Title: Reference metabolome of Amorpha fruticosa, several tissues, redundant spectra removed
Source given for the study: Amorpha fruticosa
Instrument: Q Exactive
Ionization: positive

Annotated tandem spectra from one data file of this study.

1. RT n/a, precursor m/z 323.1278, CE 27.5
strong (>30%): 105.0704 [C8H9+] 305.1174 [C20H17O3+]
medium (5-30%): 79.0550 [C6H7+] 91.0549 [C7H7+] 103.0547 [C8H7+] 187.0756 [C12H11O2+] 199.0755 [C13H11O2+] 201.0912 [C13H13O2+] 227.0704 [C14H11O3+] 245.0811 [C14H13O4+] 279.1383 [C19H19O2+] 323.1283 [C20H19O4+ (precursor)]
weak (<5%): 128.0623 173.0600 188.0831
Best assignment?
The ion is C20H19O4+. (p = 0.99)

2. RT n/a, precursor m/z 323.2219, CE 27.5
strong (>30%): 95.0497 [C6H7O+] 113.0602 [C6H9O2+] 291.1956 [C18H27O3+]
medium (5-30%): 55.0550 [C4H7+] 57.0344 [C3H5O+] 67.0551 [C5H7+] 79.0549 [C6H7+] 81.0708 [C6H9+] 85.0656 [C5H9O+] 91.0549 [C7H7+] 93.0706 [C7H9+] 95.0861 [C7H11+] 105.0703 [C8H9+] 107.0859 [C8H11+] 109.0653 [C7H9O+] 117.0702 [C9H9+] 121.0653 [C8H9O+] 121.1012 [C9H13+] 131.0856 [C10H11+] 135.0806 [C9H11O+] 161.0959 [C11H13O+] 177.0551 [C10H9O3+] 205.0507 217.1587 [C15H21O+] 267.1013 273.1851 [C18H25O2+]
weak (<5%): 119.0862 [C9H11+] 145.1013 [C11H13+]
What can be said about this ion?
The ion is C19H31O4+. (p = 0.99)

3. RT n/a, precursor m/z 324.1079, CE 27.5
strong (>30%): 162.0551 [C9H8NO2+]
Best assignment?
The ion is C15H18NO7+. (p = 0.99)

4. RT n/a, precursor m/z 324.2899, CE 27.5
strong (>30%): 62.0609 [C2H8NO+]
medium (5-30%): 55.0551 [C4H7+] 67.0551 [C5H7+] 69.0707 [C5H9+] 81.0706 [C6H9+] 91.0549 [C7H7+] 95.0861 [C7H11+] 268.1054 324.2899 [C20H38NO2+ (precursor)]
weak (<5%): 79.0550 [C6H7+] 83.0863 92.0582 93.0705 [C7H9+] 109.1016 [C8H13+] 306.2783 307.2628
Best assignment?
Lipid NAE 18:2 (C20H37NO2, [M+H]+); chains and positions are not fixed. (p = 0.98)

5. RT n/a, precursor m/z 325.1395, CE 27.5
strong (>30%): 145.0762 [C9H9N2+] 163.0868 [C9H11N2O+] 325.1396 [C15H21N2O6+ (precursor)]
medium (5-30%): 133.0763 [C8H9N2+]
weak (<5%): 118.0656 [C8H8N+]
Annotation?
C15H21N2O6+; most likely C15H20N2O6 as [M+H]+. No structure assigned. Class: Organooxygen compounds. (p = 0.99).
Chance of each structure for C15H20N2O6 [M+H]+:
  Cc1ccc2nc(COC3OC(CO)C(O)C(O)C3O)[nH]c2c1 (in silico): 0.14
  something else: 0.86

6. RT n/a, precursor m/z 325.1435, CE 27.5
strong (>30%): 91.0549 [C7H7+] 105.0704 [C8H9+] 229.0860 [C14H13O3+] 267.1019 [C17H15O3+] 307.1331 [C20H19O3+]
medium (5-30%): 79.0550 [C6H7+] 103.0547 [C8H7+] 149.0597 166.0780 175.0755 [C11H11O2+] 177.0548 181.1012 [C14H13+] 189.0551 [C11H9O3+] 189.0910 [C12H13O2+] 201.0915 203.0702 237.0912 [C16H13O2+] 241.1224 279.1386 [C19H19O2+] 281.1179 [C18H17O3+] 281.1540 [C19H21O2+] 325.1431 [C20H21O4+ (precursor)]
weak (<5%): 131.0491 [C9H7O+] 137.0596 178.0779 203.1062 [C13H15O2+] 209.0962 [C15H13O+] 216.0781
Identity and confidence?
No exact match. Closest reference: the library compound, COc1cc(CCc2ccccc2)c(C(=O)O)c2c1CC(C(C)(C)O)O2 ([M+H-H2O]+ 339.1591), shifted by -14.0157 (-CH2). That gives C20H21O4+. Treat the relationship as a lead only.

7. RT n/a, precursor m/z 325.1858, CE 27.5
strong (>30%): 67.0551 [C5H7+] 71.0499 [C4H7O+] 127.1119 [C8H15O+] 145.1224 [C8H17O2+] 163.1330 [C8H19O3+]
medium (5-30%): 85.0291 [C4H5O2+] 109.1017 [C8H13+] 117.0912 [C6H13O2+] 145.0764 147.0441 [C9H7O2+] 163.0392 [C9H7O3+] 163.0864
weak (<5%): 56.9658 69.0345 [C4H5O+] 81.0342 81.0706 [C6H9+] 85.0652 [C5H9O+] 119.0496 [C8H7O+] 307.1286
Best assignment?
C14H29O8+; most likely C14H28O8 as [M+H]+. No structure assigned. Class: Fatty Acyls. (p = 0.98)

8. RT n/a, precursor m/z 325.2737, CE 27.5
strong (>30%): 67.0551 [C5H7+] 69.0707 [C5H9+] 79.0550 [C6H7+] 81.0706 [C6H9+] 93.0705 [C7H9+] 95.0861 [C7H11+] 107.0860 [C8H11+] 109.1016 [C8H13+] 121.1014 [C9H13+] 123.1172 [C9H15+] 289.2526 [C20H33O+]
medium (5-30%): 55.0551 [C4H7+] 57.0707 [C4H9+] 83.0862 [C6H11+] 85.0655 [C5H9O+] 91.0548 [C7H7+] 97.1017 [C7H13+] 105.0704 [C8H9+] 119.0859 [C9H11+] 133.1016 [C10H13+] 135.1171 [C10H15+] 145.1012 [C11H13+] 147.1171 [C11H15+] 149.1328 [C11H17+] 161.1326 [C12H17+] 271.2432 [C20H31+] 307.2629 [C20H35O2+] 325.2738 [C20H37O3+ (precursor)]
Annotation?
The ion is C20H37O3+. (p = 1.00)
